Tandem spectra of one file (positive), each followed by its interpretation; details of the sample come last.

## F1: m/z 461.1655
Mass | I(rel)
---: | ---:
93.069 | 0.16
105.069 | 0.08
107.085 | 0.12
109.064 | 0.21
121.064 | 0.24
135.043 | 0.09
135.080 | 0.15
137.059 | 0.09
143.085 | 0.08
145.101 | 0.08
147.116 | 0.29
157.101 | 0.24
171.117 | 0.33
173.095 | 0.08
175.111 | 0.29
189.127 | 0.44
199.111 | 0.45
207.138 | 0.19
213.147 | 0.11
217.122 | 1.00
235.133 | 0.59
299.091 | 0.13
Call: Ion formula probably C20H29O12+. Another ion of the same compound would help confirm this. tR 632 s.
Assigned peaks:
  93.069 = C7H9+
  105.069 = C8H9+
  107.085 = C8H11+
  109.064 = C7H9O+
  121.064 = C8H9O+
  135.043 = C8H7O2+
  135.080 = C9H11O+
  137.059 = C8H9O2+
  143.085 = C11H11+
  145.101 = C11H13+
  147.116 = C11H15+
  157.101 = C12H13+
  171.117 = C13H15+
  173.095 = C12H13O+
  175.111 = C12H15O+
  189.127 = C13H17O+
  199.111 = C14H15O+
  207.138 = C13H19O2+
  213.147 = C12H21O3+
  217.122 = C14H17O2+
  235.133 = C14H19O3+
  299.091 = C17H15O5+ (loss of C3H14O7)

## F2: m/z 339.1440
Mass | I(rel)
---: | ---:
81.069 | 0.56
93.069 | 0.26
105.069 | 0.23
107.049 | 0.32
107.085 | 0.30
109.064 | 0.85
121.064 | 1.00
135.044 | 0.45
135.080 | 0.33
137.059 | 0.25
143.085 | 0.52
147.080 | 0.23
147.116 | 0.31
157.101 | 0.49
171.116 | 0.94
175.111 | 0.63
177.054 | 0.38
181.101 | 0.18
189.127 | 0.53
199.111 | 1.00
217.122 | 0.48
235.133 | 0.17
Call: Likely formula C17H22O7 ([M+H]+, ion C17H23O7+). tR 632 s.
Assigned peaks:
  81.069 = C6H9+
  93.069 = C7H9+
  105.069 = C8H9+
  107.049 = C7H7O+
  107.085 = C8H11+
  109.064 = C7H9O+
  121.064 = C8H9O+
  135.044 = C8H7O2+
  135.080 = C9H11O+
  137.059 = C8H9O2+
  143.085 = C11H11+ (loss of C6H12O7)
  147.080 = C10H11O+ (loss of C7H12O6)
  147.116 = C11H15+ (loss of C6H8O7)
  157.101 = C12H13+ (loss of C5H10O7)
  171.116 = C13H15+ (loss of C4H8O7)
  175.111 = C12H15O+ (loss of C5H8O6)
  177.054 = C10H9O3+ (loss of C7H14O4)
  181.101 = C14H13+ (loss of C3H10O7)
  189.127 = C13H17O+ (loss of C4H6O6)
  199.111 = C14H15O+ (loss of C3H8O6)
  217.122 = C14H17O2+ (loss of C3H6O5)
  235.133 = C14H19O3+ (loss of C3H4O4)

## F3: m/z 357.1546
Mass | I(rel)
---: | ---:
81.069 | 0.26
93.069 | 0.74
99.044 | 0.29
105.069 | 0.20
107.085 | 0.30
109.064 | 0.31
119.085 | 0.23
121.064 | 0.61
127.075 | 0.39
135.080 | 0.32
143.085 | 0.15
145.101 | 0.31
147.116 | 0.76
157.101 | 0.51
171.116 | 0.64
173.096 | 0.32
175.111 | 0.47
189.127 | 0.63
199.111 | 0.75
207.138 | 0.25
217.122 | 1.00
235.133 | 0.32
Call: Likely formula C17H24O8 ([M+H]+, ion C17H25O8+). tR 633 s.
Assigned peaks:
  81.069 = C6H9+
  93.069 = C7H9+
  99.044 = C5H7O2+
  105.069 = C8H9+
  107.085 = C8H11+
  109.064 = C7H9O+
  119.085 = C9H11+
  121.064 = C8H9O+
  127.075 = C7H11O2+
  135.080 = C9H11O+
  143.085 = C11H11+
  145.101 = C11H13+
  147.116 = C11H15+
  157.101 = C12H13+
  171.116 = C13H15+ (loss of C4H10O8)
  173.096 = C12H13O+ (loss of C5H12O7)
  175.111 = C12H15O+ (loss of C5H10O7)
  189.127 = C13H17O+ (loss of C4H8O7)
  199.111 = C14H15O+ (loss of C3H10O7)
  207.138 = C13H19O2+ (loss of C4H6O6)
  217.122 = C14H17O2+ (loss of C3H8O6)
  235.133 = C14H19O3+ (loss of C3H6O5)

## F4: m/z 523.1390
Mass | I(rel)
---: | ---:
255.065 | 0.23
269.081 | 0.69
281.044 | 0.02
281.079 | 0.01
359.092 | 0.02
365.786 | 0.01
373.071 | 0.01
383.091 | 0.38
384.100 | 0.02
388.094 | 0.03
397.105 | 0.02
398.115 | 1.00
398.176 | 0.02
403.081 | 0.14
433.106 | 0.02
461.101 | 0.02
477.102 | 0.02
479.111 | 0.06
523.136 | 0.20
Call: Ion formula probably C31H23O8+. Another ion of the same compound would help confirm this. tR 634 s.
Assigned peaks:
  255.065 = C15H11O4+
  269.081 = C16H13O4+
  383.091 = C24H15O5+ (loss of C7H8O3)
  398.115 = C25H18O5+•
  403.081 = C23H15O7+ (loss of C8H8O)
  479.111 = C29H19O7+ (loss of C2H4O)
  523.136 = C31H23O8+ (precursor)

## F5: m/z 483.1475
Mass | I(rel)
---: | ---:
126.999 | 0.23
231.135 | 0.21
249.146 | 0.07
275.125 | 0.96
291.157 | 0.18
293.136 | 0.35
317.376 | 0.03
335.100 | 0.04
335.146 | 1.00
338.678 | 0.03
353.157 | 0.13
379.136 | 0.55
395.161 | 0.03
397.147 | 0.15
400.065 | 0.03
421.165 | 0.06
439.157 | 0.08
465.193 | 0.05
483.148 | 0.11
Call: Likely formula C20H28O12 ([M+Na]+, ion C20H28NaO12+). tR 634 s.
Assigned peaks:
  126.999 = C3H4NaO4+
  231.135 = C13H20NaO2+
  249.146 = C13H22NaO3+
  275.125 = C14H20NaO4+
  291.157 = C15H24NaO4+ (loss of C5H4O8)
  293.136 = C14H22NaO5+ (loss of C6H6O7)
  335.146 = C16H24NaO6+ (loss of C4H4O6)
  353.157 = C16H26NaO7+ (loss of C4H2O5)
  379.136 = C17H24NaO8+ (loss of C3H4O4)
  397.147 = C19H25O9+ (loss of CH3NaO3)
  439.157 = C19H28NaO10+ (loss of CO2)
  483.148 = C20H28NaO12+ (precursor)

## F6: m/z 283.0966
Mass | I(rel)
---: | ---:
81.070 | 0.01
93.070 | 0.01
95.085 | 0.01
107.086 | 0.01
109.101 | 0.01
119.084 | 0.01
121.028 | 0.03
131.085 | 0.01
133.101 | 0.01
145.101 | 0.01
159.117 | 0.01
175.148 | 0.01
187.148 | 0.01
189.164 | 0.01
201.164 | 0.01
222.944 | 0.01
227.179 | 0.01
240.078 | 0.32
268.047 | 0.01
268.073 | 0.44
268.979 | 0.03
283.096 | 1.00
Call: Likely formula C17H14O4 ([M+H]+, ion C17H15O4+). Class: Flavonoids. tR 636 s.
Assigned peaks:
  121.028 = C7H5O2+ (loss of C10H10O2)
  240.078 = C15H12O3+•
  268.073 = C16H12O4+•
  283.096 = C17H15O4+ (precursor)

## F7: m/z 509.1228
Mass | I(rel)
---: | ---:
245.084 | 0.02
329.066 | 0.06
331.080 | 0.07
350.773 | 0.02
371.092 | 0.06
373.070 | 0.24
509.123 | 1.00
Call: Unknown. tR 637 s.

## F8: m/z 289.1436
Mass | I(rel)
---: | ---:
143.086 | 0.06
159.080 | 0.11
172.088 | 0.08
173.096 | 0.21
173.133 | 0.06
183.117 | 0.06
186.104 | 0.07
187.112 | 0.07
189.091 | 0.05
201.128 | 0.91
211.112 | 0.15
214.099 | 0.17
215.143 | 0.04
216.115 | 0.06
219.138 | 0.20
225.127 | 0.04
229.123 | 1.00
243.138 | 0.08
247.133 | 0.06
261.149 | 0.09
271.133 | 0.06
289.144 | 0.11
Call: Composition C17H21O4+; not identified further. tR 639 s.
Assigned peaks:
  143.086 = C11H11+ (loss of C6H10O4)
  159.080 = C11H11O+ (loss of C6H10O3)
  173.096 = C12H13O+ (loss of C5H8O3)
  173.133 = C13H17+ (loss of C4H4O4)
  183.117 = C14H15+ (loss of C3H6O4)
  187.112 = C13H15O+ (loss of C4H6O3)
  189.091 = C12H13O2+ (loss of C5H8O2)
  201.128 = C14H17O+ (loss of C3H4O3)
  211.112 = C15H15O+ (loss of C2H6O3)
  214.099 = C14H14O2+•
  215.143 = C15H19O+ (loss of C2H2O3)
  219.138 = C14H19O2+ (loss of C3H2O2)
  225.127 = C16H17O+ (loss of CH2O2 + H2O)
  229.123 = C15H17O2+ (loss of C2H4O2)
  247.133 = C15H19O3+ (loss of C2H2O)
  271.133 = C17H19O3+ (loss of H2O)
  289.144 = C17H21O4+ (precursor)

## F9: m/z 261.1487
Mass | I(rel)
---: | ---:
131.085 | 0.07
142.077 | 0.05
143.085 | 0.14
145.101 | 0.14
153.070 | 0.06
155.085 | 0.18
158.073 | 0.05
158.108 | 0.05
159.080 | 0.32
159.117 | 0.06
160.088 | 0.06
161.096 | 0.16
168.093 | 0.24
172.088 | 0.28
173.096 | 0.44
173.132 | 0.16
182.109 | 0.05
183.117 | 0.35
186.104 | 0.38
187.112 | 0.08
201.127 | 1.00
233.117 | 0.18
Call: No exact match. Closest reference: 3-(2,2-dimethyl(2H-3,4,5,6-tetrahydropyran-4-yl))-3-(4-methylphenyl)propanoic acid, Cc1ccc(C(CC(=O)O)C2CCOC(C)(C)C2)cc1 ([M+H-H2O]+ 259.1693), shifted by +1.9793 (+O -CH2). That gives C16H21O3+. The scaffold is a hypothesis. tR 639 s.
Assigned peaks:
  131.085 = C10H11+ (loss of C6H10O3)
  143.085 = C11H11+ (loss of C5H10O3)
  145.101 = C11H13+ (loss of C5H8O3)
  155.085 = C12H11+ (loss of C4H10O3)
  159.080 = C11H11O+ (loss of C5H10O2)
  159.117 = C12H15+ (loss of C4H6O3)
  161.096 = C11H13O+ (loss of C5H8O2)
  172.088 = C12H12O+•
  173.096 = C12H13O+ (loss of C4H8O2)
  173.132 = C13H17+ (loss of C3H4O3)
  183.117 = C14H15+ (loss of C2H6O3)
  186.104 = C13H14O+•
  187.112 = C13H15O+ (loss of C3H6O2)
  201.127 = C14H17O+ (loss of C2H4O2)

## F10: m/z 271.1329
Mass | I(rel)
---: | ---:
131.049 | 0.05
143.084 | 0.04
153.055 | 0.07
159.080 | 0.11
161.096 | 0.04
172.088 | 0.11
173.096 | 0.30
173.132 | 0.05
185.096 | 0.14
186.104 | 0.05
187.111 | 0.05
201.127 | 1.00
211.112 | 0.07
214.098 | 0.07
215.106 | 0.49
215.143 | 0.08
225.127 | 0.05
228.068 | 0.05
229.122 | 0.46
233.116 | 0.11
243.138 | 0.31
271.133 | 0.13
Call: Composition C17H19O3+; not identified further. tR 640 s.
Assigned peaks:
  131.049 = C9H7O+ (loss of C8H12O2)
  143.084 = C11H11+ (loss of C6H8O3)
  153.055 = C8H9O3+ (loss of C9H10)
  159.080 = C11H11O+ (loss of C6H8O2)
  172.088 = C12H12O+•
  173.096 = C12H13O+ (loss of C5H6O2)
  173.132 = C13H17+ (loss of C4H2O3)
  185.096 = C13H13O+ (loss of C4H6O2)
  187.111 = C13H15O+ (loss of C4H4O2)
  201.127 = C14H17O+ (loss of C3H2O2)
  215.106 = C14H15O2+ (loss of C3H4O)
  215.143 = C15H19O+ (loss of C2O2)
  225.127 = C16H17O+ (loss of CH2O2)
  229.122 = C15H17O2+ (loss of C2H2O)
  233.116 = C14H17O3+ (loss of C3H2)
  243.138 = C16H19O2+ (loss of CO)
  271.133 = C17H19O3+ (precursor)

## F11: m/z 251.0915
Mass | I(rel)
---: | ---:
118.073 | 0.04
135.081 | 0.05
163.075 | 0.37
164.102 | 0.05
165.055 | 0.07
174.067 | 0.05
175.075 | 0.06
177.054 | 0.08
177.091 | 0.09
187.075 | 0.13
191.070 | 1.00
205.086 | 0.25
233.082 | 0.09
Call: Likely formula C13H14O5 ([M+H]+, ion C13H15O5+). tR 641 s.
Assigned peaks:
  135.081 = C9H11O+ (loss of C4H4O4)
  163.075 = C10H11O2+ (loss of C3H4O3)
  165.055 = C9H9O3+ (loss of C4H6O2)
  175.075 = C11H11O2+ (loss of C2H4O3)
  177.054 = C10H9O3+ (loss of C3H6O2)
  177.091 = C11H13O2+ (loss of C2H2O3)
  187.075 = C12H11O2+ (loss of CH2O2 + H2O)
  191.070 = C11H11O3+ (loss of C2H4O2)
  205.086 = C12H13O3+ (loss of CH2O2)

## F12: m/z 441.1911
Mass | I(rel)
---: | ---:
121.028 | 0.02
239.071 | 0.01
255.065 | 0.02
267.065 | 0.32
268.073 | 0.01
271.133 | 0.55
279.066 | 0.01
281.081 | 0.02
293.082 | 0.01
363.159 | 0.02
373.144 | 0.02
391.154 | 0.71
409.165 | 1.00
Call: Likely formula C25H28O7 ([M+H]+, ion C25H29O7+). tR 643 s.
Assigned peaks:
  267.065 = C16H11O4+ (loss of C9H18O3)
  271.133 = C17H19O3+ (loss of C8H10O4)
  391.154 = C24H23O5+ (loss of CH6O2)
  409.165 = C24H25O6+ (loss of CH4O)

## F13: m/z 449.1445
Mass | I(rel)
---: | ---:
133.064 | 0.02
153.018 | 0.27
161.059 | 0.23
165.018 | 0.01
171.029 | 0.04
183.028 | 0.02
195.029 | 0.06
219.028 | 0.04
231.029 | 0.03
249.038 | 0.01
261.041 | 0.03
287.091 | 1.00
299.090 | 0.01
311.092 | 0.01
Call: Level 2: Isosakuranin | C22H24O10 | [M+H]+ | COc1ccc(C2CC(=O)c3c(O)cc(OC4OC(CO)C(O)C(O)C4O)cc3O2)cc1 Regioisomers cannot be ruled out by MS2. Belongs to Flavonoids. tR 643 s.
Assigned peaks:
  133.064 = C9H9O+
  153.018 = C7H5O4+
  161.059 = C10H9O2+
  171.029 = C7H7O5+
  287.091 = C16H15O5+ (loss of C6H10O5)

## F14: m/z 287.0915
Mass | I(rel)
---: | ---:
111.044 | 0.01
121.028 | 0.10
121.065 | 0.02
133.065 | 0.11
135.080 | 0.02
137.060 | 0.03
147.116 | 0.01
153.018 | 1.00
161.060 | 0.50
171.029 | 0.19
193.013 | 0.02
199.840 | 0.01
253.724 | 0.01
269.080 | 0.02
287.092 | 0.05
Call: Putatively isosakuranetin (C16H14O5, [M+H]+): COc1ccc(C2CC(=O)c3c(O)cc(O)cc3O2)cc1. Belongs to Phenylpropanoids and polyketides / Flavonoids. May be an in-source fragment of F13. tR 646 s.
Assigned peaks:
  121.065 = C8H9O+ (loss of C8H6O4)
  133.065 = C9H9O+ (loss of C7H6O4)
  135.080 = C9H11O+ (loss of C7H4O4)
  137.060 = C8H9O2+ (loss of C8H6O3)
  153.018 = C7H5O4+ (loss of C9H10O)
  161.060 = C10H9O2+ (loss of C6H6O3)
  171.029 = C7H7O5+ (loss of C9H8)
  287.092 = C16H15O5+ (precursor)

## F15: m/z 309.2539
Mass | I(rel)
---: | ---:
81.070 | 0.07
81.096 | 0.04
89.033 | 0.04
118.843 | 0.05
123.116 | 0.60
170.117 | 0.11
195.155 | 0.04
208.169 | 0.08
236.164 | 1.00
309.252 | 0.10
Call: Likely formula C18H32N2O2 ([M+H]+, ion C18H33N2O2+). tR 646 s.
Assigned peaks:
  81.070 = C6H9+
  123.116 = C9H15+ (loss of C9H18N2O2)
  170.117 = C9H16NO2+ (loss of C9H17N)
  208.169 = C13H22NO+ (loss of C5H11NO)
  236.164 = C14H22NO2+ (loss of C4H11N)
  309.252 = C18H33N2O2+ (precursor)

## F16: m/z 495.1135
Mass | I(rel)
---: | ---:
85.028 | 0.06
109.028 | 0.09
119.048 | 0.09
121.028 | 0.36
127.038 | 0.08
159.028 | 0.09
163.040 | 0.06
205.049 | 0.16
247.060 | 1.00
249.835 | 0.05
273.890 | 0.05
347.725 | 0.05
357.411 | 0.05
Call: Likely formula C22H22O13 ([M+H]+, ion C22H23O13+). tR 647 s.
Assigned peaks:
  85.028 = C4H5O2+
  109.028 = C6H5O2+
  119.048 = C8H7O+
  121.028 = C7H5O2+
  127.038 = C6H7O3+
  159.028 = C6H7O5+
  205.049 = C11H9O4+
  247.060 = C13H11O5+

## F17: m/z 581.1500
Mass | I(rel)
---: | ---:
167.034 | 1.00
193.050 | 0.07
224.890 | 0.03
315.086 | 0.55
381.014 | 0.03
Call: Composition C26H29O15+; not identified further. tR 649 s.
Assigned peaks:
  167.034 = C8H7O4+

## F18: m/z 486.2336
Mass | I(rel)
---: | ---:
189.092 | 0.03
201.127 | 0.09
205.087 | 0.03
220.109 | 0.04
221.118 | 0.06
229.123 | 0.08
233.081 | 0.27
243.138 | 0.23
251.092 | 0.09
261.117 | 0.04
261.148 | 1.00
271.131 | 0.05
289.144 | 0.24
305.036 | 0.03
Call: Likely formula C23H32O10 ([M+NH4]+, ion C23H36NO10+). tR 649 s.
Assigned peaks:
  201.127 = C14H17O+
  221.118 = C13H17O3+
  233.081 = C13H13O4+
  243.138 = C16H19O2+
  251.092 = C13H15O5+
  261.148 = C16H21O3+

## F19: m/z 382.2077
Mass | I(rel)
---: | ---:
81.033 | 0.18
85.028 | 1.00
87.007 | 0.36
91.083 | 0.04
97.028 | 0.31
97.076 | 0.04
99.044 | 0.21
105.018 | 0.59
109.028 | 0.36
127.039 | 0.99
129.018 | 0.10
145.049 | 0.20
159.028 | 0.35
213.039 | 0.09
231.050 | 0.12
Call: Likely formula C16H28O9 ([M+NH4]+, ion C16H32NO9+). Class: Fatty Acyls. tR 651 s.
Assigned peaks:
  81.033 = C5H5O+
  85.028 = C4H5O2+
  87.007 = C3H3O3+
  97.028 = C5H5O2+
  99.044 = C5H7O2+
  105.018 = C3H5O4+
  109.028 = C6H5O2+
  127.039 = C6H7O3+
  129.018 = C5H5O4+
  145.049 = C6H9O4+
  159.028 = C6H7O5+

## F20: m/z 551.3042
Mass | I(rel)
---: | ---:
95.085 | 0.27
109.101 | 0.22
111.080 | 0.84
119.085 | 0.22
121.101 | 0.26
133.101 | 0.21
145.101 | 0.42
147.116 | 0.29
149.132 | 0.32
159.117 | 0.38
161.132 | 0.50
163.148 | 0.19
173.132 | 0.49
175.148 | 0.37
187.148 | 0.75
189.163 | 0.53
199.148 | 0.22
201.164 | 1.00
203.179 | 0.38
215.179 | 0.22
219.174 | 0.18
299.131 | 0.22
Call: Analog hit: a known compound | C=C(C)C1CCC2(C(=O)O)CCC3(C)C(CCC4C5(C)CCC(=O)C(C)(C)C5C(O)CC43C)C12 | [M+H]+ | delta +79.9568 | +O3S. That gives C30H46O7S ([M+H]+). The link is tentative. tR 653 s.
Assigned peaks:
  95.085 = C7H11+
  109.101 = C8H13+
  119.085 = C9H11+
  121.101 = C9H13+
  133.101 = C10H13+
  145.101 = C11H13+
  147.116 = C11H15+
  149.132 = C11H17+
  159.117 = C12H15+
  161.132 = C12H17+
  163.148 = C12H19+
  173.132 = C13H17+
  175.148 = C13H19+
  187.148 = C14H19+
  189.163 = C14H21+
  199.148 = C15H19+
  201.164 = C15H21+
  203.179 = C15H23+
  215.179 = C16H23+
  219.174 = C15H23O+
  299.131 = C15H23O4S+

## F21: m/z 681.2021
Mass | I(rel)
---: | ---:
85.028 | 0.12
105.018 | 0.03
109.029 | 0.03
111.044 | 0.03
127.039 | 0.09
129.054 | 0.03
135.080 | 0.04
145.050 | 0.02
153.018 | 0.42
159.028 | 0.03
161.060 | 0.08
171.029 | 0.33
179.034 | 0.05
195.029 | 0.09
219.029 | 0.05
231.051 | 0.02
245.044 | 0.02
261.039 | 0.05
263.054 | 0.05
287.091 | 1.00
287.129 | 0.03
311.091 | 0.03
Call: Composition C31H37O17+; not identified further. Class: Flavonoids. tR 655 s.
Assigned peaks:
  85.028 = C4H5O2+
  127.039 = C6H7O3+
  153.018 = C7H5O4+
  161.060 = C10H9O2+
  171.029 = C7H7O5+
  179.034 = C9H7O4+
  195.029 = C9H7O5+
  219.029 = C11H7O5+
  261.039 = C13H9O6+
  263.054 = C13H11O6+
  287.091 = C16H15O5+

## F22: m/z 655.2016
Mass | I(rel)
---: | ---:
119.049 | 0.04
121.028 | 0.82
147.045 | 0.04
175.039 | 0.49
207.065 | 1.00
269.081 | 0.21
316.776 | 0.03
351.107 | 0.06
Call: Composition C33H35O14+; not identified further. tR 655 s.
Assigned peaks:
  119.049 = C8H7O+
  121.028 = C7H5O2+
  147.045 = C9H7O2+
  175.039 = C10H7O3+
  207.065 = C11H11O4+
  269.081 = C16H13O4+
  351.107 = C17H19O8+

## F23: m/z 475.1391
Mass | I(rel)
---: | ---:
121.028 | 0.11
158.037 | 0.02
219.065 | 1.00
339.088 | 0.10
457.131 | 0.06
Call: No annotation. tR 659 s.

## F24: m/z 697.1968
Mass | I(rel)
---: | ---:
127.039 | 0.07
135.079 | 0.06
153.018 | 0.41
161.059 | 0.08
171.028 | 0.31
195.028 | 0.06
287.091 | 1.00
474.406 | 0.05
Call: Likely formula C31H36O18 ([M+H]+, ion C31H37O18+). tR 660 s.
Assigned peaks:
  127.039 = C6H7O3+
  135.079 = C9H11O+
  153.018 = C7H5O4+
  161.059 = C10H9O2+
  171.028 = C7H7O5+
  195.028 = C9H7O5+
  287.091 = C16H15O5+
Ranked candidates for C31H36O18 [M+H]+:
  COc1ccc(C2CC(=O)c3c(O)cc(OC4OC(CO)C(O)C(O)C4OC4OC(COC(=O)CC(=O)O)C(O)C(O)C4O)cc3O2)cc1 (in silico) (0.11)
  none of these (0.89)

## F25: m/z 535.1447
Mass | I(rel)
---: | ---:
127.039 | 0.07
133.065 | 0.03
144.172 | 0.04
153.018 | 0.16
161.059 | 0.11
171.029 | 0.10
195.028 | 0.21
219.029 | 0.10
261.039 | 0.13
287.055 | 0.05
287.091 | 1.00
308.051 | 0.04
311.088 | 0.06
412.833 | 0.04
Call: Likely formula C25H26O13 ([M+H]+, ion C25H27O13+). Class: Flavonoids. tR 661 s.
Assigned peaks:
  127.039 = C6H7O3+
  153.018 = C7H5O4+
  161.059 = C10H9O2+
  171.029 = C7H7O5+
  195.028 = C9H7O5+
  219.029 = C11H7O5+
  261.039 = C13H9O6+
  287.055 = C15H11O6+
  287.091 = C16H15O5+
Ranked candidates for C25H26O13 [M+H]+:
  COc1ccc(C2CC(=O)c3c(O)cc(OC4OC(COC(=O)CC(=O)O)C(O)C(O)C4O)cc3O2)cc1 (in silico) (0.13)
  COc1ccc2c(c1)OC1c3c(O)cc(OC4OC(COC(=O)CC(=O)O)C(O)C(O)C4O)cc3OCC21 (0.05)
  COc1ccc(C2=COc3cc(OC4OC(COC(=O)CC(=O)O)C(O)C(O)C4O)cc(O)c3C2O)cc1 (0.04)
  none of these (0.78)

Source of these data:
Species: Sorghum bicolor
MS platform: Orbitrap Fusion
Method: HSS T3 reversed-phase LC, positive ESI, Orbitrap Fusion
Material: root
Strain: accession PI56
Dataset: Sorghum Root Metabolomics
